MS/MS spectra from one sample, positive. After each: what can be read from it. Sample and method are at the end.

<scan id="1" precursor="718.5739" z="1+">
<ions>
<ion mz="184.0741" intensity="38.2" ann="C5H15NO4P+"/>
<ion mz="575.5059" intensity="2.0" ann="C37H67O4+ (C3H14NO3P lost)"/>
<ion mz="576.5096" intensity="3.8" ann="C33H71NO4P+ (C7H10O3 lost)"/>
<ion mz="577.5103" intensity="31.0"/>
<ion mz="718.5748" intensity="100.0" ann="precursor"/>
</ions>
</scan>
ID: Lipid: PC O-32:1 (C40H80NO7P, [M+H]+). It comes off at 385 s.

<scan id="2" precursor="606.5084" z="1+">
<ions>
<ion mz="95.0865" intensity="2.8"/>
<ion mz="261.2221" intensity="5.4" ann="C18H29O+"/>
<ion mz="309.2427" intensity="46.4" ann="C19H33O3+"/>
<ion mz="311.2577" intensity="27.6" ann="C19H35O3+"/>
<ion mz="335.2578" intensity="26.2" ann="C21H35O3+"/>
<ion mz="337.2740" intensity="76.3" ann="C21H37O3+"/>
<ion mz="339.2916" intensity="3.4" ann="C21H39O3+"/>
<ion mz="571.4720" intensity="81.5" ann="C37H63O4+ (H2O + NH3 lost)"/>
<ion mz="589.4828" intensity="81.4" ann="C37H65O5+ (NH3 lost)"/>
<ion mz="606.5078" intensity="100.0" ann="precursor"/>
</ions>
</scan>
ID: Fragments are those of a diacylglycerol. Mass fits DG 34:4, C37H64O5, as [M+NH4]+. It comes off at 403 s.

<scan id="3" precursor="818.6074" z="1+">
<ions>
<ion mz="184.0730" intensity="25.2" ann="C5H15NO4P+"/>
<ion mz="627.5292" intensity="1.3"/>
<ion mz="633.5724" intensity="4.9"/>
<ion mz="677.5505" intensity="21.0"/>
<ion mz="760.5841" intensity="45.1"/>
<ion mz="768.5870" intensity="0.9"/>
<ion mz="818.6014" intensity="100.0" ann="precursor"/>
</ions>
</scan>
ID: Lipid: PC O-40:7 (C48H84NO7P, [M+H]+). It comes off at 396 s.

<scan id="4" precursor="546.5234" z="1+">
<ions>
<ion mz="250.2523" intensity="7.5" ann="C17H32N+"/>
<ion mz="252.2686" intensity="1.7"/>
<ion mz="262.2536" intensity="78.3" ann="C18H32N+"/>
<ion mz="264.2681" intensity="21.5" ann="C18H34N+"/>
<ion mz="280.2637" intensity="9.3" ann="C18H34NO+"/>
<ion mz="282.2807" intensity="2.9"/>
<ion mz="284.2940" intensity="2.0"/>
<ion mz="516.5145" intensity="3.4" ann="C35H66NO+ (CH2O lost)"/>
<ion mz="528.5137" intensity="11.1" ann="C36H66NO+ (H2O lost)"/>
<ion mz="546.5262" intensity="100.0" ann="precursor"/>
</ions>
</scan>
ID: Composition C36H68NO2+; not identified further. Likely class: Fatty Acyls. Estimated probability 1.00. It comes off at 415 s.

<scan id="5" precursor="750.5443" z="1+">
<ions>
<ion mz="266.2837" intensity="2.7" ann="C18H36N+"/>
<ion mz="361.2746" intensity="9.5" ann="C23H37O3+"/>
<ion mz="364.2620" intensity="25.0"/>
<ion mz="387.2906" intensity="60.4" ann="C25H39O3+"/>
<ion mz="390.2770" intensity="7.0"/>
<ion mz="510.2983" intensity="2.9" ann="C27H45NO6P+"/>
<ion mz="603.5345" intensity="8.3" ann="C39H71O4+ (C4H6NO3P lost)"/>
<ion mz="609.5250" intensity="14.0" ann="C41H69O3+ (C2H8NO4P lost)"/>
<ion mz="732.5327" intensity="2.7" ann="C43H75NO6P+ (H2O lost)"/>
<ion mz="750.5437" intensity="100.0" ann="precursor"/>
</ions>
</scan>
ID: Ion C43H77NO7P+, likely [M+H]+ of C43H76NO7P; structure open. Likely class: Glycerophospholipids. Estimated probability 0.98. It comes off at 417 s.

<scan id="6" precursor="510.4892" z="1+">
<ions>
<ion mz="224.2427" intensity="8.8"/>
<ion mz="236.2366" intensity="37.0" ann="C16H30N+"/>
<ion mz="252.2709" intensity="9.0"/>
<ion mz="254.2466" intensity="7.0" ann="C16H32NO+"/>
<ion mz="264.2682" intensity="59.1" ann="C18H34N+"/>
<ion mz="282.2780" intensity="13.0" ann="C18H36NO+"/>
<ion mz="462.4707" intensity="7.2" ann="C31H60NO+ (CH4O2 lost)"/>
<ion mz="474.4580" intensity="12.6"/>
<ion mz="492.4805" intensity="100.0" ann="C32H62NO2+ (H2O lost)"/>
<ion mz="510.4883" intensity="12.9" ann="precursor"/>
</ions>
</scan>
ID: ceramide; Cer 32:1;O2; C32H63NO3; [M+H]+. It comes off at 370 s.

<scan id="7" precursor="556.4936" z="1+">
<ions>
<ion mz="257.2117" intensity="36.1" ann="C15H29O3+"/>
<ion mz="283.2269" intensity="12.0" ann="C17H31O3+"/>
<ion mz="285.2428" intensity="14.1" ann="C17H33O3+"/>
<ion mz="311.2584" intensity="13.2" ann="C19H35O3+"/>
<ion mz="313.2742" intensity="13.5" ann="C19H37O3+"/>
<ion mz="339.2901" intensity="47.6" ann="C21H39O3+"/>
<ion mz="521.4567" intensity="100.0" ann="C33H61O4+ (H2O + NH3 lost)"/>
<ion mz="539.4686" intensity="7.7" ann="C33H63O5+ (NH3 lost)"/>
<ion mz="556.4929" intensity="22.7" ann="precursor"/>
</ions>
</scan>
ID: DG 30:1, C33H62O5, [M+NH4]+; diacylglycerol by its class-specific fragments. It comes off at 411 s.

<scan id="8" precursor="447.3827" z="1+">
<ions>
<ion mz="135.0821" intensity="9.0"/>
<ion mz="163.0752" intensity="7.5" ann="C10H11O2+"/>
<ion mz="165.0905" intensity="31.6" ann="C10H13O2+"/>
<ion mz="177.0895" intensity="4.0"/>
<ion mz="181.0842" intensity="3.4"/>
<ion mz="383.3622" intensity="3.7"/>
<ion mz="405.3760" intensity="5.0" ann="C27H49O2+ (C2H2O lost)"/>
<ion mz="411.3653" intensity="7.3" ann="C29H47O+ (2 H2O lost)"/>
<ion mz="429.3725" intensity="47.8" ann="C29H49O2+ (H2O lost)"/>
<ion mz="447.3815" intensity="100.0" ann="precursor"/>
</ions>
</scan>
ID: Composition C29H51O3+; not identified further. This ion alone may not settle the call. Estimated probability 0.91. It comes off at 357 s.

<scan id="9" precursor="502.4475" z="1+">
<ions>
<ion mz="71.0874" intensity="2.2"/>
<ion mz="229.1797" intensity="25.5" ann="C13H25O3+"/>
<ion mz="257.2113" intensity="21.5" ann="C15H29O3+"/>
<ion mz="264.2691" intensity="3.0"/>
<ion mz="285.2439" intensity="18.9" ann="C17H33O3+"/>
<ion mz="313.2744" intensity="43.9" ann="C19H37O3+ (C10H23NO2 lost)"/>
<ion mz="361.2755" intensity="14.6"/>
<ion mz="467.4106" intensity="100.0" ann="C29H55O4+ (H2O + NH3 lost)"/>
<ion mz="485.4207" intensity="6.5" ann="C29H57O5+ (NH3 lost)"/>
<ion mz="502.4485" intensity="11.4" ann="precursor"/>
</ions>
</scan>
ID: DG 26:0, C29H56O5, [M+NH4]+; diacylglycerol by its class-specific fragments. It comes off at 365 s.

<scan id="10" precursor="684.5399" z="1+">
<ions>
<ion mz="264.2704" intensity="89.5" ann="C18H34N+"/>
<ion mz="265.2718" intensity="100.0"/>
<ion mz="266.2745" intensity="51.4"/>
<ion mz="355.2783" intensity="42.6"/>
<ion mz="411.2803" intensity="28.7"/>
<ion mz="421.2968" intensity="53.6"/>
<ion mz="549.4907" intensity="32.5" ann="C35H65O4+ (C4H9NO4 lost)"/>
<ion mz="561.4391" intensity="22.2" ann="C31H61O8+ (C8H13N lost)"/>
<ion mz="633.5149" intensity="30.8"/>
<ion mz="649.4918" intensity="31.2"/>
</ions>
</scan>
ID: hexosylceramide; HexCer 18:1;O2/15:1; C39H73NO8; [M+H]+. Double-bond positions are not determined. It comes off at 365 s.

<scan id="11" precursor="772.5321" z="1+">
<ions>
<ion mz="184.0741" intensity="5.9" ann="C5H15NO4P+"/>
<ion mz="336.2873" intensity="1.8"/>
<ion mz="339.2903" intensity="19.1" ann="C21H39O3+"/>
<ion mz="361.2737" intensity="3.1" ann="C23H37O3+"/>
<ion mz="383.2550" intensity="1.9" ann="C18H40O6P+"/>
<ion mz="385.2746" intensity="16.8"/>
<ion mz="388.2610" intensity="7.4" ann="C20H39NO4P+"/>
<ion mz="629.5442" intensity="2.2"/>
<ion mz="631.5057" intensity="7.6"/>
<ion mz="772.5436" intensity="100.0"/>
</ions>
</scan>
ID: Composition C45H75NO7P+; not identified further. Likely class: Glycerophospholipids. Estimated probability 1.00. It comes off at 377 s.

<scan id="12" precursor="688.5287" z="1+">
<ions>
<ion mz="311.2594" intensity="22.1" ann="C19H35O3+"/>
<ion mz="313.2723" intensity="9.4" ann="C19H37O3+"/>
<ion mz="325.2756" intensity="19.1" ann="C20H37O3+"/>
<ion mz="335.2571" intensity="13.6" ann="C21H35O3+"/>
<ion mz="337.2708" intensity="12.1"/>
<ion mz="339.2905" intensity="5.2" ann="C21H39O3+"/>
<ion mz="364.2625" intensity="12.1"/>
<ion mz="378.2826" intensity="6.9"/>
<ion mz="547.5105" intensity="23.4" ann="C36H67O3+ (C2H8NO4P lost)"/>
<ion mz="688.5303" intensity="100.0" ann="precursor"/>
</ions>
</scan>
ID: Ion C38H75NO7P+, likely [M+H]+ of C38H74NO7P; structure open. Likely class: Glycerophospholipids. Estimated probability 0.94. It comes off at 413 s.

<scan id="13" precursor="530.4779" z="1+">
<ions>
<ion mz="257.2113" intensity="36.9" ann="C15H29O3+"/>
<ion mz="285.2430" intensity="52.5" ann="C17H33O3+"/>
<ion mz="313.2747" intensity="47.1" ann="C19H37O3+"/>
<ion mz="495.4416" intensity="100.0" ann="C31H59O4+ (H2O + NH3 lost)"/>
<ion mz="513.4503" intensity="5.7" ann="C31H61O5+ (NH3 lost)"/>
<ion mz="530.4794" intensity="15.8" ann="precursor"/>
</ions>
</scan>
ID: Level 3: DG 28:0 | C31H60O5 | [M+NH4]+. It comes off at 402 s.

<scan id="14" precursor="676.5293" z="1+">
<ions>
<ion mz="257.2478" intensity="2.3" ann="C16H33O2+"/>
<ion mz="266.2844" intensity="4.2" ann="C18H36N+"/>
<ion mz="285.2414" intensity="5.0" ann="C17H33O3+"/>
<ion mz="313.2737" intensity="92.5" ann="C19H37O3+"/>
<ion mz="364.2597" intensity="41.5" ann="C18H39NO4P+"/>
<ion mz="392.2878" intensity="3.1"/>
<ion mz="436.2851" intensity="3.8"/>
<ion mz="535.5068" intensity="16.8"/>
<ion mz="658.5139" intensity="2.9"/>
<ion mz="676.5267" intensity="100.0" ann="precursor"/>
</ions>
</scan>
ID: Tentative: PE O-32:1 (C37H74NO7P, [M+H]+). (ether phosphatidylethanolamine). It comes off at 420 s.

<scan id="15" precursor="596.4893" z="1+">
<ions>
<ion mz="155.1441" intensity="2.3" ann="C10H19O+"/>
<ion mz="183.1742" intensity="2.2" ann="C12H23O+"/>
<ion mz="245.2256" intensity="2.5" ann="C18H29+"/>
<ion mz="263.2372" intensity="8.6" ann="C18H31O+"/>
<ion mz="299.2218" intensity="53.2" ann="C17H31O4+"/>
<ion mz="379.2848" intensity="48.2" ann="C23H39O4+"/>
<ion mz="407.3168" intensity="52.3" ann="C25H43O4+ (C10H23NO2 lost)"/>
<ion mz="491.4099" intensity="39.0" ann="C31H55O4+ (C4H11NO2 lost)"/>
<ion mz="519.4407" intensity="26.2" ann="C33H59O4+ (C2H7NO2 lost)"/>
<ion mz="596.4877" intensity="100.0" ann="precursor"/>
</ions>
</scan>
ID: Lipid: TG 32:2 (C35H62O6, [M+NH4]+). It comes off at 415 s.

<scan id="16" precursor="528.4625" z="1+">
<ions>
<ion mz="229.1804" intensity="25.3" ann="C13H25O3+"/>
<ion mz="257.2118" intensity="4.4" ann="C15H29O3+"/>
<ion mz="283.2274" intensity="3.0"/>
<ion mz="285.2417" intensity="3.2"/>
<ion mz="311.2593" intensity="4.2" ann="C19H35O3+"/>
<ion mz="313.2758" intensity="2.6"/>
<ion mz="339.2896" intensity="42.3" ann="C21H39O3+ (C10H23NO2 lost)"/>
<ion mz="493.4252" intensity="100.0" ann="C31H57O4+ (H2O + NH3 lost)"/>
<ion mz="511.4370" intensity="6.3" ann="C31H59O5+ (NH3 lost)"/>
<ion mz="528.4624" intensity="14.5" ann="precursor"/>
</ions>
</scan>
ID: Lipid: DG 10:0_18:1 (C31H58O5, [M+NH4]+). It comes off at 375 s.

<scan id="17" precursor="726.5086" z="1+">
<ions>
<ion mz="125.0023" intensity="2.9"/>
<ion mz="184.0732" intensity="34.1" ann="C5H15NO4P+"/>
<ion mz="299.2588" intensity="12.4" ann="C18H35O3+"/>
<ion mz="397.2968" intensity="2.5"/>
<ion mz="583.6704" intensity="3.2"/>
<ion mz="585.4897" intensity="100.0" ann="C38H65O4+ (C2H8NO4P lost)"/>
<ion mz="628.5235" intensity="2.9"/>
<ion mz="726.5097" intensity="64.2" ann="precursor"/>
</ions>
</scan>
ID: Composition C40H73NO8P+; not identified further. Likely class: Glycerophospholipids. Estimated probability 0.97. It comes off at 360 s.

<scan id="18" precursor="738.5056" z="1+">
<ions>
<ion mz="184.0734" intensity="2.2"/>
<ion mz="311.2580" intensity="11.1" ann="C19H35O3+"/>
<ion mz="597.4877" intensity="100.0" ann="C39H65O4+ (C2H8NO4P lost)"/>
<ion mz="738.5095" intensity="69.5" ann="precursor"/>
</ions>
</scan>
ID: Composition C41H73NO8P+; not identified further. Estimated probability 0.99. It comes off at 351 s.

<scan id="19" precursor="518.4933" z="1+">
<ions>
<ion mz="250.2541" intensity="8.6" ann="C17H32N+"/>
<ion mz="262.2542" intensity="100.0" ann="C18H32N+"/>
<ion mz="280.2635" intensity="13.1" ann="C18H34NO+"/>
<ion mz="488.4840" intensity="2.9"/>
<ion mz="500.4832" intensity="9.5" ann="C34H62NO+ (H2O lost)"/>
<ion mz="518.4944" intensity="81.1" ann="precursor"/>
</ions>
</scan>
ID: Composition C34H64NO2+; not identified further. Estimated probability 1.00. It comes off at 377 s.

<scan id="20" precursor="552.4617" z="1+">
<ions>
<ion mz="255.1967" intensity="37.2" ann="C15H27O3+"/>
<ion mz="257.2118" intensity="10.8" ann="C15H29O3+"/>
<ion mz="262.2538" intensity="38.8" ann="C18H32N+"/>
<ion mz="335.2573" intensity="19.0" ann="C21H35O3+"/>
<ion mz="337.2745" intensity="54.6" ann="C21H37O3+"/>
<ion mz="516.4785" intensity="19.7"/>
<ion mz="517.4263" intensity="100.0" ann="C33H57O4+ (H2O + NH3 lost)"/>
<ion mz="534.4890" intensity="51.6"/>
<ion mz="535.4368" intensity="17.4" ann="C33H59O5+ (NH3 lost)"/>
<ion mz="552.4644" intensity="34.1" ann="precursor"/>
</ions>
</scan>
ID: Composition C33H62NO5+; not identified further. Estimated probability 0.99. It comes off at 358 s.

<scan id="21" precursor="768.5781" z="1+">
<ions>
<ion mz="184.0732" intensity="17.1"/>
<ion mz="579.5349" intensity="100.0" ann="C37H71O4+ (C3H12NO6P lost)"/>
<ion mz="625.5179" intensity="2.0"/>
<ion mz="626.5175" intensity="2.8"/>
<ion mz="627.5295" intensity="18.4"/>
<ion mz="751.5498" intensity="5.4" ann="C40H80O10P+ (NH3 lost)"/>
<ion mz="768.5840" intensity="75.4" ann="precursor"/>
</ions>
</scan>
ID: Level 3: PG 34:0 | C40H79O10P | [M+NH4]+. It comes off at 381 s.

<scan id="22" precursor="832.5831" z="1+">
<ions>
<ion mz="184.0734" intensity="17.5"/>
<ion mz="185.0760" intensity="7.9"/>
<ion mz="186.0779" intensity="3.0"/>
<ion mz="525.3758" intensity="2.4"/>
<ion mz="627.5330" intensity="3.7"/>
<ion mz="649.5152" intensity="17.5"/>
<ion mz="773.5084" intensity="14.5" ann="C43H75NaO8P+ (C3H9N lost)"/>
<ion mz="773.5508" intensity="1.7"/>
<ion mz="812.6042" intensity="7.3"/>
<ion mz="832.5836" intensity="100.0" ann="precursor"/>
</ions>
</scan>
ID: Composition C46H84NNaO8P+; not identified further. This ion alone may not settle the call. Estimated probability 0.97. It comes off at 409 s.

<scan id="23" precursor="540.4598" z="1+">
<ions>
<ion mz="72.0457" intensity="6.0"/>
<ion mz="243.1938" intensity="30.6"/>
<ion mz="265.2819" intensity="6.2"/>
<ion mz="337.2752" intensity="48.8" ann="C21H37O3+"/>
<ion mz="469.2749" intensity="5.0"/>
<ion mz="505.4235" intensity="100.0" ann="C32H57O4+ (H2O + NH3 lost)"/>
<ion mz="522.5101" intensity="9.0"/>
<ion mz="522.5308" intensity="4.7"/>
<ion mz="523.4323" intensity="4.7"/>
<ion mz="540.4618" intensity="30.5" ann="precursor"/>
</ions>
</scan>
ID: Level 3: DG 11:0_18:2 | C32H58O5 | [M+NH4]+. It comes off at 365 s.

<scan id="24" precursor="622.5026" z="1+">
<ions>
<ion mz="263.2364" intensity="4.4" ann="C18H31O+"/>
<ion mz="325.2368" intensity="32.6" ann="C19H33O4+"/>
<ion mz="379.2838" intensity="45.7" ann="C23H39O4+"/>
<ion mz="407.3148" intensity="21.3" ann="C25H43O4+"/>
<ion mz="489.3978" intensity="5.0"/>
<ion mz="517.4258" intensity="23.8" ann="C33H57O4+ (C4H11NO2 lost)"/>
<ion mz="545.4565" intensity="31.6" ann="C35H61O4+ (C2H7NO2 lost)"/>
<ion mz="587.4855" intensity="6.1"/>
<ion mz="605.4703" intensity="8.1"/>
<ion mz="622.5048" intensity="100.0" ann="precursor"/>
</ions>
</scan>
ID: triacylglycerol; TG 34:3; C37H64O6; [M+NH4]+. It comes off at 423 s.

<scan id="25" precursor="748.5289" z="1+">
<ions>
<ion mz="184.0742" intensity="6.1" ann="C5H15NO4P+"/>
<ion mz="203.1797" intensity="4.2" ann="C15H23+"/>
<ion mz="269.2278" intensity="3.5" ann="C20H29+"/>
<ion mz="290.2846" intensity="3.0"/>
<ion mz="361.2752" intensity="79.3" ann="C23H37O3+"/>
<ion mz="388.2628" intensity="52.4"/>
<ion mz="484.2836" intensity="6.9" ann="C25H43NO6P+"/>
<ion mz="607.5092" intensity="29.6" ann="C41H67O3+ (C2H8NO4P lost)"/>
<ion mz="730.5162" intensity="5.1" ann="C43H73NO6P+ (H2O lost)"/>
<ion mz="748.5306" intensity="100.0" ann="precursor"/>
</ions>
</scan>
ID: Composition C43H75NO7P+; not identified further. Likely class: Glycerophospholipids. Estimated probability 1.00. It comes off at 378 s.

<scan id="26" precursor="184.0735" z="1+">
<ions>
<ion mz="58.0677" intensity="1.2"/>
<ion mz="60.0845" intensity="4.9"/>
<ion mz="71.0737" intensity="10.1"/>
<ion mz="80.9735" intensity="3.6" ann="H2O3P+ (C5H13NO lost)"/>
<ion mz="86.0976" intensity="21.1" ann="C5H12N+ (H3PO4 lost)"/>
<ion mz="98.9856" intensity="13.8"/>
<ion mz="124.0231" intensity="2.7"/>
<ion mz="125.0003" intensity="40.7" ann="C2H6O4P+ (C3H9N lost)"/>
<ion mz="166.0643" intensity="3.1"/>
<ion mz="184.0729" intensity="100.0" ann="precursor"/>
</ions>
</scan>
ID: Composition C5H15NO4P+; not identified further. Estimated probability 1.00. It comes off at 387 s.

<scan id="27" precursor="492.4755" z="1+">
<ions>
<ion mz="224.2403" intensity="8.7"/>
<ion mz="236.2350" intensity="16.8"/>
<ion mz="236.2475" intensity="2.2"/>
<ion mz="252.2730" intensity="4.6"/>
<ion mz="264.2683" intensity="100.0" ann="C18H34N+"/>
<ion mz="282.2747" intensity="7.3"/>
<ion mz="282.2952" intensity="3.2"/>
<ion mz="474.4650" intensity="8.4" ann="C32H60NO+ (H2O lost)"/>
<ion mz="492.4782" intensity="91.9" ann="precursor"/>
</ions>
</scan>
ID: Tentative composition C32H62NO2+. This ion alone may not settle the call. Estimated probability 0.77. It comes off at 370 s.

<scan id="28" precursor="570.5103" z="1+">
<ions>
<ion mz="264.2682" intensity="33.8" ann="C18H34N+"/>
<ion mz="271.2281" intensity="22.6" ann="C16H31O3+"/>
<ion mz="285.2405" intensity="9.8"/>
<ion mz="299.2568" intensity="21.9" ann="C18H35O3+"/>
<ion mz="311.2577" intensity="25.8" ann="C19H35O3+"/>
<ion mz="325.2712" intensity="13.7"/>
<ion mz="339.2909" intensity="24.5" ann="C21H39O3+"/>
<ion mz="535.4718" intensity="100.0" ann="C34H63O4+ (H2O + NH3 lost)"/>
<ion mz="553.4820" intensity="7.2" ann="C34H65O5+ (NH3 lost)"/>
<ion mz="570.5085" intensity="25.5" ann="precursor"/>
</ions>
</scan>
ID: Composition C34H68NO5+; not identified further. Likely class: Glycerolipids. Estimated probability 1.00. It comes off at 425 s.

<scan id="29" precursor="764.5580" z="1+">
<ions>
<ion mz="184.0735" intensity="26.0" ann="C5H15NO4P+"/>
<ion mz="361.2737" intensity="21.0" ann="C23H37O3+"/>
<ion mz="378.2773" intensity="11.5"/>
<ion mz="387.2897" intensity="30.2" ann="C25H39O3+"/>
<ion mz="404.2926" intensity="13.3"/>
<ion mz="575.5040" intensity="27.3" ann="C37H67O4+ (C7H12NO3P lost)"/>
<ion mz="605.5380" intensity="18.1"/>
<ion mz="623.5423" intensity="16.3" ann="C42H71O3+ (C2H8NO4P lost)"/>
<ion mz="746.5968" intensity="17.3"/>
<ion mz="764.5637" intensity="100.0" ann="precursor"/>
</ions>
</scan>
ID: Composition C44H79NO7P+; not identified further. Likely class: Glycerophospholipids. Estimated probability 0.98. It comes off at 418 s.

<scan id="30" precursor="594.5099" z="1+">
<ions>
<ion mz="261.2230" intensity="6.2" ann="C18H29O+"/>
<ion mz="297.2440" intensity="25.7" ann="C18H33O3+"/>
<ion mz="299.2589" intensity="28.7" ann="C18H35O3+"/>
<ion mz="325.2698" intensity="5.2"/>
<ion mz="335.2604" intensity="19.6" ann="C21H35O3+"/>
<ion mz="337.2727" intensity="39.7" ann="C21H37O3+"/>
<ion mz="339.2835" intensity="4.4"/>
<ion mz="559.4725" intensity="100.0" ann="C36H63O4+ (H2O + NH3 lost)"/>
<ion mz="577.4871" intensity="16.5" ann="C36H65O5+ (NH3 lost)"/>
<ion mz="594.5056" intensity="48.4" ann="precursor"/>
</ions>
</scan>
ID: DG 33:3, C36H64O5, [M+NH4]+; diacylglycerol by its class-specific fragments. It comes off at 413 s.

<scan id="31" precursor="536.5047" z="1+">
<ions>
<ion mz="250.2526" intensity="7.6" ann="C17H32N+"/>
<ion mz="256.2646" intensity="2.0"/>
<ion mz="262.2538" intensity="100.0" ann="C18H32N+"/>
<ion mz="280.2645" intensity="13.8" ann="C18H34NO+"/>
<ion mz="488.4815" intensity="3.3"/>
<ion mz="500.4841" intensity="11.1" ann="C34H62NO+ (2 H2O lost)"/>
<ion mz="518.4944" intensity="93.9" ann="C34H64NO2+ (H2O lost)"/>
<ion mz="536.5036" intensity="12.0" ann="precursor"/>
</ions>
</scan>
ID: Ion C34H66NO3+, likely [M+H]+ of C34H65NO3; structure open. Estimated probability 1.00. It comes off at 380 s.

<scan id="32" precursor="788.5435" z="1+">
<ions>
<ion mz="184.0737" intensity="15.7"/>
<ion mz="185.0772" intensity="6.4"/>
<ion mz="186.0777" intensity="6.2" ann="C8H12NO4+"/>
<ion mz="603.5358" intensity="100.0" ann="C39H71O4+ (C3H8NO6P lost)"/>
</ions>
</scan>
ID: Fragments are those of a phosphatidylserine. Mass fits PS 36:2, C42H78NO10P, as [M+H]+. It comes off at 378 s.

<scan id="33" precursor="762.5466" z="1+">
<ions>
<ion mz="86.0983" intensity="2.2"/>
<ion mz="124.9999" intensity="5.2" ann="C2H6O4P+"/>
<ion mz="184.0736" intensity="100.0" ann="C5H15NO4P+"/>
<ion mz="185.0763" intensity="44.5"/>
<ion mz="186.0775" intensity="20.1"/>
<ion mz="760.1662" intensity="10.6"/>
</ions>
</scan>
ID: ether phosphatidylcholine; PC O-36:7; C44H76NO7P; [M+H]+. It comes off at 398 s.

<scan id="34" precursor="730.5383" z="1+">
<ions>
<ion mz="184.0726" intensity="2.7"/>
<ion mz="203.1792" intensity="2.2"/>
<ion mz="266.2833" intensity="4.7" ann="C18H36N+"/>
<ion mz="269.2299" intensity="2.2"/>
<ion mz="279.2671" intensity="3.4"/>
<ion mz="361.2744" intensity="11.4" ann="C23H37O3+"/>
<ion mz="364.2609" intensity="8.5" ann="C18H39NO4P+"/>
<ion mz="438.2939" intensity="2.3"/>
<ion mz="589.5200" intensity="100.0" ann="C38H69O4+ (C2H8NO4P lost)"/>
<ion mz="730.5395" intensity="55.6" ann="precursor"/>
</ions>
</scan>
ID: phosphatidylethanolamine; PE 35:2; C40H76NO8P; [M+H]+. Only the total of carbons and double bonds is known. It comes off at 398 s.

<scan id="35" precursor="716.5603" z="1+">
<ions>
<ion mz="124.9999" intensity="2.7" ann="C2H6O4P+"/>
<ion mz="184.0733" intensity="54.4" ann="C5H15NO4P+"/>
<ion mz="264.2685" intensity="1.3"/>
<ion mz="573.4803" intensity="2.0"/>
<ion mz="574.5017" intensity="5.6"/>
<ion mz="575.4941" intensity="23.9"/>
<ion mz="698.5244" intensity="3.0"/>
<ion mz="698.5672" intensity="3.5"/>
<ion mz="714.2762" intensity="2.0"/>
<ion mz="716.5585" intensity="100.0" ann="precursor"/>
</ions>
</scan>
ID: ether phosphatidylcholine; PC O-32:2; C40H78NO7P; [M+H]+. It comes off at 358 s.

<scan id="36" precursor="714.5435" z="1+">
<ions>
<ion mz="325.2758" intensity="15.5" ann="C20H37O3+"/>
<ion mz="325.3011" intensity="2.2"/>
<ion mz="337.2743" intensity="18.8" ann="C21H37O3+"/>
<ion mz="339.2893" intensity="23.3" ann="C21H39O3+"/>
<ion mz="376.2585" intensity="10.9" ann="C23H36O4+•"/>
<ion mz="378.2769" intensity="8.5"/>
<ion mz="383.3138" intensity="3.8" ann="C23H43O4+"/>
<ion mz="390.2773" intensity="7.2"/>
<ion mz="573.5263" intensity="11.2" ann="C38H69O3+ (C2H8NO4P lost)"/>
<ion mz="714.5442" intensity="100.0" ann="precursor"/>
</ions>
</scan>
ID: Ion C40H77NO7P+, likely [M+H]+ of C40H76NO7P; structure open. Likely class: Glycerophospholipids. Estimated probability 0.93. It comes off at 416 s.

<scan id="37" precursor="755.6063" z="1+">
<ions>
<ion mz="184.0738" intensity="100.0" ann="C5H15NO4P+"/>
<ion mz="185.0727" intensity="5.1"/>
<ion mz="185.0891" intensity="3.1"/>
<ion mz="499.3579" intensity="5.0" ann="C28H52O5P+"/>
<ion mz="753.2327" intensity="8.3"/>
<ion mz="755.6105" intensity="93.0" ann="precursor"/>
</ions>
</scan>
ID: Lipid: SM 38:3;O2 (C43H83N2O6P, [M+H]+). It comes off at 368 s.

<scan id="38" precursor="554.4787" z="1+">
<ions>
<ion mz="95.0876" intensity="2.7"/>
<ion mz="183.1743" intensity="4.5" ann="C12H23O+"/>
<ion mz="201.1857" intensity="2.3"/>
<ion mz="245.2267" intensity="3.3"/>
<ion mz="257.2121" intensity="92.7" ann="C15H29O3+"/>
<ion mz="263.2377" intensity="8.9" ann="C18H31O+"/>
<ion mz="337.2750" intensity="99.1" ann="C21H37O3+"/>
<ion mz="519.4413" intensity="100.0" ann="C33H59O4+ (H2O + NH3 lost)"/>
<ion mz="537.4513" intensity="8.3" ann="C33H61O5+ (NH3 lost)"/>
<ion mz="554.4784" intensity="26.9" ann="precursor"/>
</ions>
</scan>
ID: Fragments are those of a diacylglycerol. Mass fits DG 12:0_18:2, C33H60O5, as [M+NH4]+. It comes off at 382 s.

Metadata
Organism or sample type: Rattus norvegicus
Method: QTOF positive mode
Material: mammary gland fat pad
Dataset: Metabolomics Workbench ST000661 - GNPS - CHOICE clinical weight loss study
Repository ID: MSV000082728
